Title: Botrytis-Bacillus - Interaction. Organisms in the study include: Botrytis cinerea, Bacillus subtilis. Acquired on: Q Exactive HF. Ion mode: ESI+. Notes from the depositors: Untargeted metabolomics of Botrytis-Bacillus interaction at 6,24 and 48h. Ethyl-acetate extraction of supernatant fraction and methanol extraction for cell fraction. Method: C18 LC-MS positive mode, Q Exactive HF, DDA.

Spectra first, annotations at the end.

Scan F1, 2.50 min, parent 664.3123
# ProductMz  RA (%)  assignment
86.097  100  C5H12N+
74.097  49  C4H12N+
131.118  38  C6H15N2O+
242.149  25  C9H18N6O2+•
159.091  24  C10H11N2+
246.123  17  C13H16N3O2+
274.118  14  C6H20N5O5S+
225.124  13  C11H17N2O3+
311.171  11
187.086  11  C11H11N2O+
70.066  10  C4H8N+
319.111  9
115.051  8  C4H7N2O2+
132.081  8  C9H10N+
329.182  8  C14H25N4O5+
294.144  7
170.060  7
57.070  6  C4H9+
244.129  6  C10H18N3O4+
208.096  6
198.087  6
225.159  5
84.045  5  C4H6NO+
384.164  5
256.105  5
303.325  5
89.060  4
214.154  4
211.086  4  C5H15N4O3S+
173.927  4
430.070  4
Scan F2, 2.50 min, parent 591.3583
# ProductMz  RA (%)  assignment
89.060  100  C4H9O2+ (piece *CCOCCO)
133.086  39  C6H13O3+ (piece *CCOCCOCCO)
87.044  13  C4H7O2+
70.066  9
473.149  6
Scan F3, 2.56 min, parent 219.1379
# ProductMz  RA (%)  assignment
159.117  100  C12H15+ (loss of C2H4O2)
219.138  58  precursor
201.127  36  C14H17O+ (loss of H2O)
173.132  35  C13H17+ (loss of CH2O2)
161.096  30  C11H13O+ (loss of C3H6O)
145.101  30  C11H13+ (loss of C3H6O2)
131.086  29  C10H11+ (loss of C4H8O2)
117.070  26  C9H9+
133.101  26  C10H13+ (loss of C4H6O2)
105.070  23  C8H9+
81.070  23  C6H9+
183.117  23  C14H15+ (loss of 2 H2O)
157.101  21  C12H13+ (loss of C2H6O2)
119.085  18  C9H11+
93.070  14  C7H9+
91.055  12  C7H7+
155.085  10  C12H11+ (loss of C2H8O2)
161.132  10  C12H17+ (loss of C2H2O2)
143.085  9  C11H11+ (loss of C3H8O2)
79.055  9  C6H7+
159.081  7  C11H11O+ (loss of C3H8O)
177.127  7
177.091  7  C11H13O2+ (loss of C3H6)
107.050  7  C7H7O+
203.143  7
95.086  6  C7H11+
149.096  5  C10H13O+ (loss of C4H6O)
107.086  5  C8H11+
121.064  5  C8H9O+ (loss of C6H10O)
86.096  5
109.065  4  C7H9O+
89.894  4
55.950  4
113.060  3
Scan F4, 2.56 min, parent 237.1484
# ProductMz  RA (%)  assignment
155.070  100  C8H11O3+ (loss of C6H10)
95.086  76  C7H11+
159.117  52  C12H15+ (loss of C2H6O3)
81.070  41  C6H9+
177.128  41  C12H17O+ (loss of C2H4O2)
135.117  39  C10H15+
67.055  38  C5H7+
93.070  37  C7H9+
133.101  37  C10H13+
109.102  31  C8H13+
119.086  29  C9H11+
219.138  29  C14H19O2+ (loss of H2O)
79.055  26  C6H7+
107.086  24  C8H11+
109.065  23  C7H9O+
91.054  23  C7H7+
105.070  22  C8H9+
237.147  21  precursor
55.019  21  C3H3O+
131.086  20  C10H11+
117.070  19  C9H9+
137.059  19  C8H9O2+
149.132  18  C11H17+ (loss of C3H4O3)
83.049  18  C5H7O+
173.132  17  C13H17+ (loss of CH2O2 + H2O)
95.050  14  C6H7O+
201.125  13
213.922  13
97.065  12  C6H9O+
111.044  11  C6H7O2+
161.096  10  C11H13O+ (loss of C3H8O2)
55.935  10
71.050  10  C4H7O+
129.054  9  C6H9O3+
55.055  9  C4H7+
203.936  8
Scan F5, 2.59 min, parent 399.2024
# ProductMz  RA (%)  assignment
70.066  100  C4H8N+
155.081  56  C7H11N2O2+
284.139  54  C16H18N3O2+
217.133  27  C13H17N2O+
256.144  23  C15H18N3O+
127.087  18  C6H11N2O+
217.849  11
132.081  8  C9H10N+
138.079  7
120.081  7  C8H10N+
137.071  7  C7H9N2O+
274.154  6
252.133  6
371.206  5
116.071  5  C5H10NO2+
172.112  3
125.071  2
399.200  2  precursor
245.128  2
199.122  2
Scan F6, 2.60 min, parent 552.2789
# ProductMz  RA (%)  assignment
439.195  100  C21H28N4NaO5+
552.279  79  precursor
342.142  46
296.137  25
195.074  13  C7H12N2NaO3+
324.131  7  C13H18N5O5+
438.210  6
217.907  4
70.066  4
188.068  4
177.064  3
149.068  2
217.880  2
138.052  2
Scan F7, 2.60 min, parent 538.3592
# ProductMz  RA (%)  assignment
70.066  100  C4H8N+
215.139  51  C10H19N2O3+
86.097  27  C5H12N+
211.144  25  C11H19N2O2+
183.149  22  C10H19N2O+
326.168  5
324.229  5  C17H30N3O3+
229.154  3
143.085  3
169.133  2
448.844  2
299.300  2
350.007  2
72.081  2
Scan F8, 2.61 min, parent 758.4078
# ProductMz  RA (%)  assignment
70.066  100  C4H8N+
344.181  47  C15H26N3O6+
227.102  32  C10H15N2O4+
199.108  23  C9H15N2O3+
217.134  23  C13H17N2O+
229.118  13  C10H17N2O4+
245.131  8
72.081  5  C4H10N+
120.081  5  C8H10N+
171.113  4  C8H15N2O2+
588.305  4
268.166  4
183.112  4
247.129  3
169.097  3
143.118  2
326.173  2
491.252  2
Scan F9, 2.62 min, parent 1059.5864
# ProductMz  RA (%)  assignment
229.154  100  C11H21N2O3+
155.081  28  C7H11N2O2+
127.087  22  C6H11N2O+
120.081  9  C8H10N+
302.149  6
376.223  6  C20H30N3O4+
530.297  6
284.139  5  C16H18N3O2+
183.149  3
217.134  3
274.155  2
245.128  2
Scan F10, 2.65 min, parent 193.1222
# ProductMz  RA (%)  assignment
133.101  100  C10H13+ (loss of C2H4O2)
105.070  27  C8H9+ (loss of C4H8O2)
193.122  20  precursor
147.117  20  C11H15+ (loss of CH2O2)
135.080  15  C9H11O+ (loss of C3H6O)
175.112  15  C12H15O+ (loss of H2O)
91.055  10  C7H7+
109.065  9  C7H9O+ (loss of C5H8O)
151.112  7  C10H15O+ (loss of C2H2O)
93.070  6  C7H9+
131.086  6  C10H11+ (loss of C2H6O2)
157.101  6  C12H13+ (loss of 2 H2O)
119.086  5  C9H11+ (loss of C3H6O2)
81.071  4  C6H9+
79.055  4
133.064  4
117.070  4
Scan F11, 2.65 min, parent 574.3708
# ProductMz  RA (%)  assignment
251.150  100  C12H19N4O2+
110.072  69  C5H8N3+
166.061  50  C7H8N3O2+
364.234  49  C18H30N5O3+
234.124  32  C12H16N3O2+
223.155  29
376.198  21  C18H26N5O4+
86.097  18  C5H12N+
70.066  15  C4H8N+
178.134  14  C10H16N3+
261.134  14  C13H17N4O2+
211.144  13  C11H19N2O2+
183.149  12  C10H19N2O+
233.139  10
279.145  10  C13H19N4O3+
346.223  6  C18H28N5O2+
116.071  6  C5H10NO2+
273.117  5
138.066  5  C6H8N3O+
461.286  5
319.213  4
324.228  4
392.228  3
303.320  3
83.061  2
190.134  2
223.132  2
206.129  2
433.295  2
546.372  2
464.222  2
574.363  2
Scan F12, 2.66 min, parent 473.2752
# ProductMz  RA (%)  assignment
70.066  100  C4H8N+
229.155  63  C11H21N2O3+
217.134  15  C13H17N2O+
120.081  5  C8H10N+
245.128  5  C14H17N2O2+
183.149  3
86.097  3
Scan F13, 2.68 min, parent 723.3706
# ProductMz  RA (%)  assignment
70.066  100  C4H8N+
217.133  75  C13H17N2O+
245.128  54  C14H17N2O2+
136.076  41  C8H10NO+
173.128  37  C8H17N2O2+
116.071  30  C5H10NO2+
201.123  20  C9H17N2O3+
120.081  19  C8H10N+
263.139  13  C14H19N2O3+
360.193  12  C19H26N3O4+
261.123  11
233.129  10  C13H17N2O2+
89.060  6
351.202  5
523.257  4
408.188  3
74.061  3
582.027  3
142.183  3
101.072  3
177.849  3
600.085  3
368.788  3
71.955  2
Scan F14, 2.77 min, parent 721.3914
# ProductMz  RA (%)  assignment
70.066  100  C4H8N+
217.133  76  C13H17N2O+
245.128  57  C14H17N2O2+
136.076  49  C8H10NO+
72.081  32  C4H10N+
116.071  27  C5H10NO2+
171.149  26  C9H19N2O+
120.081  24  C8H10N+
199.144  18  C10H19N2O2+
360.192  16  C19H26N3O4+
263.139  15  C14H19N2O3+
261.123  11  C14H17N2O3+
233.128  10  C13H17N2O2+
408.190  6
523.255  5  C28H35N4O6+
344.198  4
197.129  3
169.134  3
388.188  3
362.207  2
459.260  2
Scan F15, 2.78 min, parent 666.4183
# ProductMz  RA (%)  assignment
70.066  100  C4H8N+
326.207  98  C16H28N3O4+
229.155  91  C11H21N2O3+
86.097  55  C5H12N+
228.134  32  C10H18N3O3+
439.290  22
183.149  19  C10H19N2O+
211.144  14  C11H19N2O2+
220.070  11
126.055  10  C6H8NO2+
195.112  10
200.139  10  C9H18N3O2+
98.060  9  C5H8NO+
183.112  7  C9H15N2O2+
342.238  7
211.107  5  C10H15N2O3+
325.186  5  C14H29O8+
116.070  5  C5H10NO2+
245.186  4
167.118  4
353.182  3
183.132  3
213.122  2
326.162  2
308.194  2
296.195  2
255.113  2
525.752  2
326.252  2
132.102  2
Scan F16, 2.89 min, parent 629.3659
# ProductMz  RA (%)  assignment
70.066  100  C4H8N+
218.082  50  C12H12NO3+
229.155  49  C11H21N2O3+
217.133  25  C13H17N2O+
218.056  10  C10H8N3O3+
155.082  9  C7H11N2O2+
303.321  9
373.224  9  C20H29N4O3+
254.148  7
274.155  7  C15H20N3O2+
120.081  6  C8H10N+
183.148  6
72.081  5  C4H10N+
202.260  5
217.153  5
86.097  5  C5H12N+
291.904  5
71.088  4
Scan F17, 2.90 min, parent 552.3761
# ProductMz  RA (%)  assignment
70.066  100  C4H8N+
229.154  59  C11H21N2O3+
211.144  30  C11H19N2O2+
86.097  26  C5H12N+
183.149  26  C10H19N2O+
324.228  5  C17H30N3O3+
230.113  3
98.060  3
126.055  3
155.081  2
71.069  2
136.076  2
342.238  2
Scan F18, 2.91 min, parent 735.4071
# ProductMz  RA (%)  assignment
70.066  100  C4H8N+
217.133  71  C13H17N2O+
245.128  60  C14H17N2O2+
136.076  39  C8H10NO+
86.097  34  C5H12N+
116.071  27  C5H10NO2+
120.081  25  C8H10N+
185.165  24  C10H21N2O+
213.160  19  C11H21N2O2+
360.191  18  C17H24N6O3+•
263.139  14  C14H19N2O3+
261.123  13  C14H17N2O3+
233.128  12  C13H17N2O2+
72.081  8  C4H10N+
408.192  7  C23H26N3O4+
523.254  6  C28H35N4O6+
358.212  4
183.149  3
211.143  3
376.223  2
380.196  2

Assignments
F1 (664.3123): Likely formula C30H45N7O8S ([M+H]+, ion C30H46N7O8S+).
Possible structures for C30H45N7O8S [M+H]+ (probability): CSCCC(NC(=O)C(Cc1c[nH]c2ccccc12)NC(=O)C(CO)NC(=O)C(CCC(N)=O)NC(=O)C(N)CC(C)C)C(=O)O (in silico), p=0.21; other, p=0.79
F2 (591.3583): Best structure, with high confidence: HO-PEG13-OH, OCCOCCOCCOCCOCCOCCOCCOCCOCCOCCOCCOCCOCCO (C26H54O14, [M+H]+). Likely class: Organooxygen compounds.
Possible structures for C26H54O14 [M+H]+ (probability): HO-PEG13-OH, OCCOCCOCCOCCOCCOCCOCCOCCOCCOCCOCCOCCOCCO, p=0.95; other, p=0.05
F3 (219.1379): Ion formula C14H19O2+; adduct and structure open. Estimated probability 1.00. Co-elutes with F4, which gives this ion as a fragment: possibly formed in the source.
F4 (237.1484): Ion formula C14H21O3+; adduct and structure open. Estimated probability 1.00.
F5 (399.2024): Likely formula C21H26N4O4 ([M+H]+, ion C21H27N4O4+). Estimated probability 0.95.
F6 (552.2789): Likely formula C27H39N5O6 ([M+Na]+, ion C27H39N5NaO6+). Estimated probability 0.94.
Possible structures for C27H39N5O6 [M+Na]+ (probability): CCC(C)C(NC(=O)C1CCCN1C(=O)C(Cc1ccccc1)NC(=O)CNC(=O)C1CCCN1)C(=O)O (in silico), p=0.07; CCC(C)C(NC(=O)C1CCCN1C(=O)C(Cc1ccccc1)NC(=O)C1CCCN1C(=O)CN)C(=O)O, p=0.04; CC(C)CC(NC(=O)C1CCCN1C(=O)C(Cc1ccccc1)NC(=O)CNC(=O)C1CCCN1)C(=O)O (in silico), p=0.03; other, p=0.86
F7 (538.3592): Likely formula C27H47N5O6 ([M+H]+, ion C27H48N5O6+). Likely class: Polypeptides. Estimated probability 0.99.
F8 (758.4078): Likely formula C37H55N7O10 ([M+H]+, ion C37H56N7O10+). Likely class: Carboxylic acids and derivatives.
Possible structures for C37H55N7O10 [M+H]+ (probability): CC(NC(=O)C(N)C(C)C)C(=O)N1CCCC1C(=O)NC(Cc1ccccc1)C(=O)N1CCCC1C(=O)NC(CCC(=O)O)C(=O)NC(C(=O)O)C(C)C (in silico), p=0.19; other, p=0.81
F9 (1059.5864): Ion formula C54H79N10O12+; adduct and structure open. Likely class: Polypeptides.
Possible structures for C27H39N5O6 [2M+H]+ (probability): CCC(C)C(NC(=O)C1CCCN1C(=O)C(Cc1ccccc1)NC(=O)C1CCCN1C(=O)CN)C(=O)O, p=0.30; CC(C)CC(NC(=O)C1CCCN1C(=O)C(Cc1ccccc1)NC(=O)C1CCCN1C(=O)CN)C(=O)O, p=0.21; other, p=0.49
F10 (193.1222): Ion formula C12H17O2+; adduct and structure open. Estimated probability 1.00.
F11 (574.3708): Likely formula C29H47N7O5 ([M+H]+, ion C29H48N7O5+). Likely class: Carboxylic acids and derivatives.
F12 (473.2752): Ion formula C25H37N4O5+; adduct and structure open. Likely class: Polypeptides. Estimated probability 0.94.
F13 (723.3706): Likely formula C37H50N6O9 ([M+H]+, ion C37H51N6O9+).
F14 (721.3914): Likely formula C38H52N6O8 ([M+H]+, ion C38H53N6O8+). Estimated probability 0.99.
F15 (666.4183): Likely formula C32H55N7O8 ([M+H]+, ion C32H56N7O8+). Likely class: Polypeptides. Estimated probability 0.98.
F16 (629.3659): Likely formula C32H48N6O7 ([M+H]+, ion C32H49N6O7+). Estimated probability 0.94.
F17 (552.3761): Likely formula C28H49N5O6 ([M+H]+, ion C28H50N5O6+). Likely class: Carboxylic acids and derivatives. Estimated probability 0.93.
Possible structures for C28H49N5O6 [M+H]+ (probability): CC(C)CC(N)C(=O)N1CCCC1C(=O)NC(CC(C)C)C(=O)N1CCCC1C(=O)NC(CC(C)C)C(=O)O, p=0.23; CCC(C)C(N)C(=O)N1CCCC1C(=O)NC(C(=O)N1CCCC1C(=O)NC(C(=O)O)C(C)CC)C(C)CC (in silico), p=0.08; other, p=0.69
F18 (735.4071): Likely formula C39H54N6O8 ([M+H]+, ion C39H55N6O8+).
Possible structures for C39H54N6O8 [M+H]+ (probability): CC(C)CC(N)C(=O)NC(C(=O)NC(Cc1ccc(O)cc1)C(=O)N1CCCC1C(=O)NC(Cc1ccccc1)C(=O)N1CCCC1C(=O)O)C(C)C, p=0.51; other, p=0.49
